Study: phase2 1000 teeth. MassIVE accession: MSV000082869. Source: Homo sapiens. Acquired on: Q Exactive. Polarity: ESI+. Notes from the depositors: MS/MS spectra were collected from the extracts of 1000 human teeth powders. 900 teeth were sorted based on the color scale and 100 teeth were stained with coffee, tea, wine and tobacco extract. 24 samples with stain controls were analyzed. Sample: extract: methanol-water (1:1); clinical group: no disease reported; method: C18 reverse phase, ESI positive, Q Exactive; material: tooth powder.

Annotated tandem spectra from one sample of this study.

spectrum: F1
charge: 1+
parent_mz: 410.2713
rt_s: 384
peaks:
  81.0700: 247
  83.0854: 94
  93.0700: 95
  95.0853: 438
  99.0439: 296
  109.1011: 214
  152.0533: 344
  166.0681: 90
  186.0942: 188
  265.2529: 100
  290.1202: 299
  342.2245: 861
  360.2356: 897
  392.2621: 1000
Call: C23H40NO3S+; most likely C23H39NO3S as [M+H]+. No structure assigned.
Fragment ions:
81.0700: C6H9+
83.0854: C6H11+
93.0700: C7H9+
95.0853: C7H11+
99.0439: C5H7O2+
109.1011: C8H13+
152.0533: C8H10NS+
166.0681: C9H12NS+
186.0942: C9H16NOS+
265.2529: C18H33O+
342.2245: C22H32NS+ (CH8O3 lost)
360.2356: C22H34NOS+ (CH6O2 lost)
392.2621: C23H38NO2S+ (H2O lost)

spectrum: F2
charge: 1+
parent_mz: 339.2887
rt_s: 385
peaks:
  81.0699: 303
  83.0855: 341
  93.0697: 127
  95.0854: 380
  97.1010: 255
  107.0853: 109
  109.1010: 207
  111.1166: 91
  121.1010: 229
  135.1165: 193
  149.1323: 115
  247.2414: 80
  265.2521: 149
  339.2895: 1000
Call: Ion formula C21H39O3+; adduct and structure open. Class: Glycerolipids.
Fragment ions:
81.0699: C6H9+
83.0855: C6H11+
93.0697: C7H9+
95.0854: C7H11+
97.1010: C7H13+
107.0853: C8H11+
109.1010: C8H13+
111.1166: C8H15+
121.1010: C9H13+
135.1165: C10H15+
149.1323: C11H17+
247.2414: C18H31+ (C3H8O3 lost)
265.2521: C18H33O+ (C3H6O2 lost)
339.2895: precursor

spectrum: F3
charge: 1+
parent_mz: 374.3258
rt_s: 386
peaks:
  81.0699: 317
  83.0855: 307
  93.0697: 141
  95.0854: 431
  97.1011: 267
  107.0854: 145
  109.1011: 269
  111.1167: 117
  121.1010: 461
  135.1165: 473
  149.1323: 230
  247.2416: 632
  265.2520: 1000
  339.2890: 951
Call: MG 18:1, C21H40O4, [M+NH4]+ (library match). Double-bond position and branching are not determined. Compound class: monoacylglycerol.
Fragment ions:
81.0699: C6H9+
83.0855: C6H11+
93.0697: C7H9+
95.0854: C7H11+
97.1011: C7H13+
107.0854: C8H11+
109.1011: C8H13+
111.1167: C8H15+
121.1010: C9H13+
135.1165: C10H15+
149.1323: C11H17+
247.2416: C18H31+
265.2520: C18H33O+
339.2890: C21H39O3+ (H2O + NH3 lost)

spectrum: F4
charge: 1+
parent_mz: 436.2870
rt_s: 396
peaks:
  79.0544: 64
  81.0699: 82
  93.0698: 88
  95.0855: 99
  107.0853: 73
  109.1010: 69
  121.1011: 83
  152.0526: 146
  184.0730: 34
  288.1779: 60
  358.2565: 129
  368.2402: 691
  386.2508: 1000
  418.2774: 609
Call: Tentative composition C25H42NO3S+.
Fragment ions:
79.0544: C6H7+
81.0699: C6H9+
93.0698: C7H9+
95.0855: C7H11+
107.0853: C8H11+
109.1010: C8H13+
121.1011: C9H13+
152.0526: C8H10NS+
288.1779: C18H26NS+
358.2565: C23H36NS+ (C2H6O3 lost)
368.2402: C24H34NS+ (CH8O3 lost)
386.2508: C24H36NOS+ (CH6O2 lost)
418.2774: C25H40NO2S+ (H2O lost)

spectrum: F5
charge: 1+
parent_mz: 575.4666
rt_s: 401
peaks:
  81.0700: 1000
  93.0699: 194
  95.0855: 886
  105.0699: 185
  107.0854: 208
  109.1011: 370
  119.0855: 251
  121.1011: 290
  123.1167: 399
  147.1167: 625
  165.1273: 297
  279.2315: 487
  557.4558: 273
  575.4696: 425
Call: Tentative composition C36H63O5+.
Fragment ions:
81.0700: C6H9+
93.0699: C7H9+
95.0855: C7H11+
105.0699: C8H9+
107.0854: C8H11+
109.1011: C8H13+
119.0855: C9H11+
121.1011: C9H13+
123.1167: C9H15+
147.1167: C11H15+
165.1273: C11H17O+
279.2315: C18H31O2+
557.4558: C36H61O4+ (H2O lost)
575.4696: precursor

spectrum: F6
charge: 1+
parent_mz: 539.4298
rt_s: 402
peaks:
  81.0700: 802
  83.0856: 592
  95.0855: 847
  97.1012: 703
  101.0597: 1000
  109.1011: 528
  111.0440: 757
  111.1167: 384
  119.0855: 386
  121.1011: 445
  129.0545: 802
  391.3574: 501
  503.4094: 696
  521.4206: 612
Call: Tentative composition C32H59O6+. This ion alone may not settle the call.
Fragment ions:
81.0700: C6H9+
83.0856: C6H11+
95.0855: C7H11+
97.1012: C7H13+
101.0597: C5H9O2+
109.1011: C8H13+
111.0440: C6H7O2+
111.1167: C8H15+
119.0855: C9H11+
121.1011: C9H13+
129.0545: C6H9O3+
391.3574: C26H47O2+
503.4094: C32H55O4+ (2 H2O lost)
521.4206: C32H57O5+ (H2O lost)

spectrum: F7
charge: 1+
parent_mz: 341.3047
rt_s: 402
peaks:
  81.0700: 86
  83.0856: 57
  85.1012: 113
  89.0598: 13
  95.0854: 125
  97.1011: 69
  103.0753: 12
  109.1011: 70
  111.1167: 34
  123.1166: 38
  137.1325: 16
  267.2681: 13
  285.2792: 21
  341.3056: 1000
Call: Ion formula C21H41O3+; adduct and structure open. Class: Glycerolipids.
Fragment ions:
81.0700: C6H9+
83.0856: C6H11+
85.1012: C6H13+
95.0854: C7H11+
97.1011: C7H13+
103.0753: C5H11O2+
109.1011: C8H13+
111.1167: C8H15+
123.1166: C9H15+
137.1325: C10H17+
267.2681: C18H35O+ (C3H6O2 lost)
285.2792: C18H37O2+ (C3H4O lost)
341.3056: precursor

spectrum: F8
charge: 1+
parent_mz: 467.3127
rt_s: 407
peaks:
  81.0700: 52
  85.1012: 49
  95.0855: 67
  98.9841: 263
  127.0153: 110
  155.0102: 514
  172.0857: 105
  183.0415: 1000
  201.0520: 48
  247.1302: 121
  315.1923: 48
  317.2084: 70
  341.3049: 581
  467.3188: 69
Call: C23H48O7P+; most likely C23H47O7P as [M+H]+. No structure assigned. Class: Glycerophospholipids.
Ranked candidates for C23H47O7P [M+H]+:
CCCCCCCCCCCCCCCCCC(=O)OCC(O)COP(=O)(O)OCC (in silico) 20%
something else 80%
Fragment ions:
81.0700: C6H9+
85.1012: C6H13+
95.0855: C7H11+
98.9841: H4O4P+
127.0153: C2H8O4P+
155.0102: C3H8O5P+
183.0415: C5H12O5P+
201.0520: C5H14O6P+
315.1923: C13H32O6P+
341.3049: C21H41O3+

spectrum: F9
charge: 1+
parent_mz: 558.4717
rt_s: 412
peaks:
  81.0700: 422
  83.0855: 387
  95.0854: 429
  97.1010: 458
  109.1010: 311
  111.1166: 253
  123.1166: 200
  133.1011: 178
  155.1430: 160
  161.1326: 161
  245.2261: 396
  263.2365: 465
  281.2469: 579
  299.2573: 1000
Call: C32H64NO6+; most likely C32H60O6 as [M+NH4]+. No structure assigned. Class: Fatty Acyls.
Fragment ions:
81.0700: C6H9+
83.0855: C6H11+
95.0854: C7H11+
97.1010: C7H13+
109.1010: C8H13+
111.1166: C8H15+
123.1166: C9H15+
133.1011: C10H13+
155.1430: C10H19O+
161.1326: C12H17+
245.2261: C18H29+
263.2365: C18H31O+
281.2469: C18H33O2+
299.2573: C18H35O3+

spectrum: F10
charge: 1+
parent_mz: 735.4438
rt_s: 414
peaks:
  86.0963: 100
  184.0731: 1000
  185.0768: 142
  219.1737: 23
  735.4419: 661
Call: No confident match or formula.

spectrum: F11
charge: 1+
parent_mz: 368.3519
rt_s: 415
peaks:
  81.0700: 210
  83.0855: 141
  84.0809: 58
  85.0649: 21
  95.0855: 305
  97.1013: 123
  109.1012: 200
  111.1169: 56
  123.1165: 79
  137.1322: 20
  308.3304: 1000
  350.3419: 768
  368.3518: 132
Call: C23H46NO2+; most likely C23H45NO2 as [M+H]+. No structure assigned.
Fragment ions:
81.0700: C6H9+
83.0855: C6H11+
84.0809: C5H10N+
95.0855: C7H11+
97.1013: C7H13+
109.1012: C8H13+
111.1169: C8H15+
123.1165: C9H15+
308.3304: C21H42N+ (C2H4O2 lost)
350.3419: C23H44NO+ (H2O lost)
368.3518: precursor

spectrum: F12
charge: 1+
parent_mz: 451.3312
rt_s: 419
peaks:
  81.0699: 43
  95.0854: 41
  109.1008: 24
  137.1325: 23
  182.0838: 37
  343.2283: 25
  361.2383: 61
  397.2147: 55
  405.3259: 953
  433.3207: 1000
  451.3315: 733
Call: C29H43N2O2+; most likely C29H42N2O2 as [M+H]+. No structure assigned.
Ranked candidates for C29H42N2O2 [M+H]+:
O=C(O)CCCCCCCCCCCCCCCCCc1nccc2c1[nH]c1ccccc12 (in silico) 13%
something else 87%
Fragment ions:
81.0699: C6H9+
95.0854: C7H11+
405.3259: C28H41N2+ (CH2O2 lost)
433.3207: C29H41N2O+ (H2O lost)
451.3315: precursor

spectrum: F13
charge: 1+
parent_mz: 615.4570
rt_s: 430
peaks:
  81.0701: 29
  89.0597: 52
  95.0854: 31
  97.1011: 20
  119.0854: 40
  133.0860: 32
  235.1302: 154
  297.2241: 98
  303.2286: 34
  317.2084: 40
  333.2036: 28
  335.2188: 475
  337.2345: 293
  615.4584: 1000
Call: C36H64NaO6+; most likely C36H64O6 as [M+Na]+. No structure assigned. Class: Fatty Acyls.
Fragment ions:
81.0701: C6H9+
95.0854: C7H11+
97.1011: C7H13+
119.0854: C9H11+
235.1302: C12H20NaO3+
303.2286: C18H32NaO2+
317.2084: C18H30NaO3+
333.2036: C18H30NaO4+
335.2188: C18H32NaO4+
337.2345: C18H34NaO4+
615.4584: precursor

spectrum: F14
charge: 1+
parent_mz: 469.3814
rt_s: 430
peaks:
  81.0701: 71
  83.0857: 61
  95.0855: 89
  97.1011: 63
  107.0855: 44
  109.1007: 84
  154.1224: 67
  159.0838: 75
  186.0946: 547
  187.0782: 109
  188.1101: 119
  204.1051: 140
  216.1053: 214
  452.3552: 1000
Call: Formula only (level 4): ion C27H53N2O2S+; adduct uncertain.
Fragment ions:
81.0701: C6H9+
83.0857: C6H11+
95.0855: C7H11+
97.1011: C7H13+
107.0855: C8H11+
109.1007: C8H13+
154.1224: C9H16NO+
159.0838: C8H15OS+
186.0946: C9H16NOS+
187.0782: C9H15O2S+
188.1101: C9H18NOS+
204.1051: C9H18NO2S+
216.1053: C10H18NO2S+
452.3552: C27H50NO2S+ (NH3 lost)

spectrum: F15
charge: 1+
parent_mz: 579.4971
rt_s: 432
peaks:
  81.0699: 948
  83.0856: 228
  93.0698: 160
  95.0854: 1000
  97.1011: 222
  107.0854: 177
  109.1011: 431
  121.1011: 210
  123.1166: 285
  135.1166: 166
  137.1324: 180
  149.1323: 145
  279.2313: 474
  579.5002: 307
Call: Ion formula C36H67O5+; adduct and structure open. Class: Fatty Acyls.
Fragment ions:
81.0699: C6H9+
83.0856: C6H11+
93.0698: C7H9+
95.0854: C7H11+
97.1011: C7H13+
107.0854: C8H11+
109.1011: C8H13+
121.1011: C9H13+
123.1166: C9H15+
135.1166: C10H15+
137.1324: C10H17+
149.1323: C11H17+
279.2313: C18H31O2+
579.5002: precursor

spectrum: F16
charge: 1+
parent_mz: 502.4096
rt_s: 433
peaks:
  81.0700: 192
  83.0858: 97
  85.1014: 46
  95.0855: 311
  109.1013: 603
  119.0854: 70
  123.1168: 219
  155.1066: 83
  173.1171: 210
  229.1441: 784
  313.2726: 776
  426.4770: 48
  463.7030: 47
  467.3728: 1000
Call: Tentative composition C28H56NO6+.
Fragment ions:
81.0700: C6H9+
83.0858: C6H11+
85.1014: C6H13+
95.0855: C7H11+
109.1013: C8H13+
119.0854: C9H11+
123.1168: C9H15+
155.1066: C9H15O2+
173.1171: C9H17O3+
229.1441: C12H21O4+
313.2726: C19H37O3+
467.3728: C28H51O5+ (H2O + NH3 lost)

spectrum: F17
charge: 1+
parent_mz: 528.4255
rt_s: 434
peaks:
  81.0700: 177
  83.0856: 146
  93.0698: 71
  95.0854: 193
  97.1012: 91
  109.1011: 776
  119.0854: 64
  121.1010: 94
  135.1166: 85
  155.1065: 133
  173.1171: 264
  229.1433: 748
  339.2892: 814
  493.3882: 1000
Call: C30H58NO6+; most likely C30H54O6 as [M+NH4]+. No structure assigned. Class: Glycerolipids.
Fragment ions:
81.0700: C6H9+
83.0856: C6H11+
93.0698: C7H9+
95.0854: C7H11+
97.1012: C7H13+
109.1011: C8H13+
119.0854: C9H11+
121.1010: C9H13+
135.1166: C10H15+
155.1065: C9H15O2+
173.1171: C9H17O3+
229.1433: C12H21O4+
339.2892: C21H39O3+
493.3882: C30H53O5+ (H2O + NH3 lost)

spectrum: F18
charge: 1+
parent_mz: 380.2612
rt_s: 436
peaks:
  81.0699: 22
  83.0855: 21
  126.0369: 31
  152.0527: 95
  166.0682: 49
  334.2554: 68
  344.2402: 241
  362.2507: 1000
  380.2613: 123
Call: Tentative composition C22H38NO2S+.
Fragment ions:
152.0527: C8H10NS+
166.0682: C9H12NS+
334.2554: C21H36NS+ (CH2O2 lost)
344.2402: C22H34NS+ (2 H2O lost)
362.2507: C22H36NOS+ (H2O lost)
380.2613: precursor

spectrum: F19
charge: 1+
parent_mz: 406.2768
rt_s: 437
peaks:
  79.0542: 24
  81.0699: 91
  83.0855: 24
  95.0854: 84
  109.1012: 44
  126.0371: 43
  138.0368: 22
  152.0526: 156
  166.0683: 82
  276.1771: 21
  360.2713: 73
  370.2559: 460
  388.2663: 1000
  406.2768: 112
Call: Tentative composition C24H40NO2S+.
Fragment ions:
81.0699: C6H9+
95.0854: C7H11+
109.1012: C8H13+
126.0371: C6H8NS+
152.0526: C8H10NS+
166.0683: C9H12NS+
360.2713: C23H38NS+ (CH2O2 lost)
370.2559: C24H36NS+ (2 H2O lost)
388.2663: C24H38NOS+ (H2O lost)
406.2768: precursor

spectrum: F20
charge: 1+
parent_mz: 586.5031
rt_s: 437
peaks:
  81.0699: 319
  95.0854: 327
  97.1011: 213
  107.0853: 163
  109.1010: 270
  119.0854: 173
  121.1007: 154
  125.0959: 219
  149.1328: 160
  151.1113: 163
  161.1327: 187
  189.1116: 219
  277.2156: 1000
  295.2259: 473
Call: C34H68NO6+; most likely C34H64O6 as [M+NH4]+. No structure assigned. Class: Fatty Acyls.
Fragment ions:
81.0699: C6H9+
95.0854: C7H11+
97.1011: C7H13+
107.0853: C8H11+
109.1010: C8H13+
119.0854: C9H11+
121.1007: C9H13+
125.0959: C8H13O+
149.1328: C11H17+
151.1113: C10H15O+
161.1327: C12H17+
189.1116: C9H17O4+
277.2156: C18H29O2+
295.2259: C18H31O3+

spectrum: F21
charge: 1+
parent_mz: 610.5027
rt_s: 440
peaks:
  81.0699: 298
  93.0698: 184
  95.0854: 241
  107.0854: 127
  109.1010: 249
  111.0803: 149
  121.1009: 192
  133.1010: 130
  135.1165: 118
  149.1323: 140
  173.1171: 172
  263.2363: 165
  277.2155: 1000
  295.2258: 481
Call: C36H68NO6+; most likely C36H64O6 as [M+NH4]+. No structure assigned. Class: Fatty Acyls.
Fragment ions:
81.0699: C6H9+
93.0698: C7H9+
95.0854: C7H11+
107.0854: C8H11+
109.1010: C8H13+
111.0803: C7H11O+
121.1009: C9H13+
133.1010: C10H13+
135.1165: C10H15+
149.1323: C11H17+
173.1171: C9H17O3+
263.2363: C18H31O+
277.2155: C18H29O2+
295.2258: C18H31O3+

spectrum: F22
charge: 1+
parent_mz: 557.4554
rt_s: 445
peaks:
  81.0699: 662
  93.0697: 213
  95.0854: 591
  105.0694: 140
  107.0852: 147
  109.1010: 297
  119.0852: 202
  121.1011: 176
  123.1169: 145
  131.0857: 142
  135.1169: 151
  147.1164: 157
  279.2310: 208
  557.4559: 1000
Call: Tentative composition C36H61O4+.
Fragment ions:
81.0699: C6H9+
93.0697: C7H9+
95.0854: C7H11+
105.0694: C8H9+
107.0852: C8H11+
109.1010: C8H13+
119.0852: C9H11+
121.1011: C9H13+
123.1169: C9H15+
131.0857: C10H11+
135.1169: C10H15+
147.1164: C11H15+
279.2310: C18H31O2+
557.4559: precursor

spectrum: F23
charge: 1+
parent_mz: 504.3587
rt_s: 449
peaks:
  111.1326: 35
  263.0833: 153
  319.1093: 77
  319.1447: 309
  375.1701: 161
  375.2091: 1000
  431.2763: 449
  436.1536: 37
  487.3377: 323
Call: Ion formula C30H51NO3P+; adduct and structure open. This ion alone may not settle the call.
Fragment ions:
263.0833: C14H16O3P+
319.1447: C18H24O3P+
375.2091: C22H32O3P+

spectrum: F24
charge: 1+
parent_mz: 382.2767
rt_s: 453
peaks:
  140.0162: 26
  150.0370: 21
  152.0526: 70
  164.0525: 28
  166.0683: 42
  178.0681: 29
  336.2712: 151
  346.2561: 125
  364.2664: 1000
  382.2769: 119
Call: C22H40NO2S+; most likely C22H39NO2S as [M+H]+. No structure assigned.
Fragment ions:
152.0526: C8H10NS+
166.0683: C9H12NS+
336.2712: C21H38NS+ (CH2O2 lost)
346.2561: C22H36NS+ (2 H2O lost)
364.2664: C22H38NOS+ (H2O lost)
382.2769: precursor

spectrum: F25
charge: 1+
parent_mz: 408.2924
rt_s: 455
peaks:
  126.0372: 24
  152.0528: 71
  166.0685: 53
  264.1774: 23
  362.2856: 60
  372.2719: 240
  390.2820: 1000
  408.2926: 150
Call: Tentative composition C24H42NO2S+.
Fragment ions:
152.0528: C8H10NS+
166.0685: C9H12NS+
362.2856: C23H40NS+ (CH2O2 lost)
372.2719: C24H38NS+ (2 H2O lost)
390.2820: C24H40NOS+ (H2O lost)
408.2926: precursor

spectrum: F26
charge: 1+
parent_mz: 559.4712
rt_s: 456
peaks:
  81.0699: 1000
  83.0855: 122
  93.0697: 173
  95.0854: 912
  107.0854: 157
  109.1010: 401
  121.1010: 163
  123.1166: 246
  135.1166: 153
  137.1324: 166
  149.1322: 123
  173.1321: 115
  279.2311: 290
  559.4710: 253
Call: Tentative composition C36H63O4+.
Fragment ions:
81.0699: C6H9+
83.0855: C6H11+
93.0697: C7H9+
95.0854: C7H11+
107.0854: C8H11+
109.1010: C8H13+
121.1010: C9H13+
123.1166: C9H15+
135.1166: C10H15+
137.1324: C10H17+
149.1322: C11H17+
173.1321: C13H17+
279.2311: C18H31O2+
559.4710: precursor

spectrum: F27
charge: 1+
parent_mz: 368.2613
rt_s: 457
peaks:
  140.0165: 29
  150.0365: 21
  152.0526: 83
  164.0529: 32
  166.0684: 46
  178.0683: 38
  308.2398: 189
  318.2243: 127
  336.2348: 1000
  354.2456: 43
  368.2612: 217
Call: C21H38NO2S+; most likely C21H37NO2S as [M+H]+. No structure assigned. Class: Azoles.
Ranked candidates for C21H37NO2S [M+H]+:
CCCCCCCCCCCCCCCc1sc(C)nc1C(=O)OC (in silico) 15%
CCCCCCCCCCCCCCCCc1scnc1C(=O)OC (in silico) 6%
methyl 2-amino-5-pentadecylthiophene-3-carboxylate, CCCCCCCCCCCCCCCc1cc(C(=O)OC)c(N)s1 4%
something else 75%
Fragment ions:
152.0526: C8H10NS+
166.0684: C9H12NS+
308.2398: C19H34NS+ (C2H4O2 lost)
318.2243: C20H32NS+ (CH6O2 lost)
336.2348: C20H34NOS+ (CH4O lost)
354.2456: C20H36NO2S+ (CH2 lost)
368.2612: precursor

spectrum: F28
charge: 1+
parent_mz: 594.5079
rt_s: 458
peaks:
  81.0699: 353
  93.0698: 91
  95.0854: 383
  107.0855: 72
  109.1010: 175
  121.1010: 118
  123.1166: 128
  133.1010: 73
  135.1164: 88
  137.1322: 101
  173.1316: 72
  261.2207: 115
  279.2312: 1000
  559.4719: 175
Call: Tentative composition C36H68NO5+.
Fragment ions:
81.0699: C6H9+
93.0698: C7H9+
95.0854: C7H11+
107.0855: C8H11+
109.1010: C8H13+
121.1010: C9H13+
123.1166: C9H15+
133.1010: C10H13+
135.1164: C10H15+
137.1322: C10H17+
173.1316: C13H17+
261.2207: C18H29O+
279.2312: C18H31O2+
559.4719: C36H63O4+ (H2O + NH3 lost)

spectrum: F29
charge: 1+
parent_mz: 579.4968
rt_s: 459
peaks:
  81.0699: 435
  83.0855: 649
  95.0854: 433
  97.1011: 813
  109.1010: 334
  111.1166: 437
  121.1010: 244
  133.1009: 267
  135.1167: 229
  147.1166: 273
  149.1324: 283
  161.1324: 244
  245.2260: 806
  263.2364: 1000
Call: Tentative composition C36H67O5+.
Fragment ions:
81.0699: C6H9+
83.0855: C6H11+
95.0854: C7H11+
97.1011: C7H13+
109.1010: C8H13+
111.1166: C8H15+
121.1010: C9H13+
133.1009: C10H13+
135.1167: C10H15+
147.1166: C11H15+
149.1324: C11H17+
161.1324: C12H17+
245.2260: C18H29+
263.2364: C18H31O+

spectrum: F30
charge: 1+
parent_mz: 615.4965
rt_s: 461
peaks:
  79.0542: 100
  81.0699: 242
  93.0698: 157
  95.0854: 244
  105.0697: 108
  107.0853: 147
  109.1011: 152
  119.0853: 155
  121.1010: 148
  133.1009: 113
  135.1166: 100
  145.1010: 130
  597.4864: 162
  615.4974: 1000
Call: Ion formula C39H67O5+; adduct and structure open. Class: Glycerolipids.
Fragment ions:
79.0542: C6H7+
81.0699: C6H9+
93.0698: C7H9+
95.0854: C7H11+
105.0697: C8H9+
107.0853: C8H11+
109.1011: C8H13+
119.0853: C9H11+
121.1010: C9H13+
133.1009: C10H13+
135.1166: C10H15+
145.1010: C11H13+
597.4864: C39H65O4+ (H2O lost)
615.4974: precursor

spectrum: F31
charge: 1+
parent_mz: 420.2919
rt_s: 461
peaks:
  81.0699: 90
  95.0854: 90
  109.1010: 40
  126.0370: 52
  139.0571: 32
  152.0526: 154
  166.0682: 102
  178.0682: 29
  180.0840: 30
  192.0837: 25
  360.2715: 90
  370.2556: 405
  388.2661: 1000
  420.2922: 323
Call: Formula only (level 4): C25H41NO2S, [M+H]+.
Fragment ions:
81.0699: C6H9+
95.0854: C7H11+
109.1010: C8H13+
126.0370: C6H8NS+
152.0526: C8H10NS+
166.0682: C9H12NS+
360.2715: C23H38NS+ (C2H4O2 lost)
370.2556: C24H36NS+ (CH6O2 lost)
388.2661: C24H38NOS+ (CH4O lost)
420.2922: precursor

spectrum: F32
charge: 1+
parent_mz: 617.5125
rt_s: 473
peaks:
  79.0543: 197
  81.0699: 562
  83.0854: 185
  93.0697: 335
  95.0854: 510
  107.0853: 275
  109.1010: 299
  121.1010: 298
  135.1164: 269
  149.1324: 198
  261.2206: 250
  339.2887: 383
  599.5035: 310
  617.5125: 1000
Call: Tentative composition C39H69O5+.
Fragment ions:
79.0543: C6H7+
81.0699: C6H9+
83.0854: C6H11+
93.0697: C7H9+
95.0854: C7H11+
107.0853: C8H11+
109.1010: C8H13+
121.1010: C9H13+
135.1164: C10H15+
149.1324: C11H17+
261.2206: C18H29O+
339.2887: C21H39O3+
599.5035: C39H67O4+ (H2O lost)
617.5125: precursor

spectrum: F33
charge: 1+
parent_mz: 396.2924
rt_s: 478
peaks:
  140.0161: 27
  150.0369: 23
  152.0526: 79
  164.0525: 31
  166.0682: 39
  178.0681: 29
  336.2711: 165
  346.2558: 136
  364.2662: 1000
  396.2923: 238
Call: C23H42NO2S+; most likely C23H41NO2S as [M+H]+. No structure assigned.
Fragment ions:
152.0526: C8H10NS+
336.2711: C21H38NS+ (C2H4O2 lost)
346.2558: C22H36NS+ (CH6O2 lost)
364.2662: C22H38NOS+ (CH4O lost)
396.2923: precursor
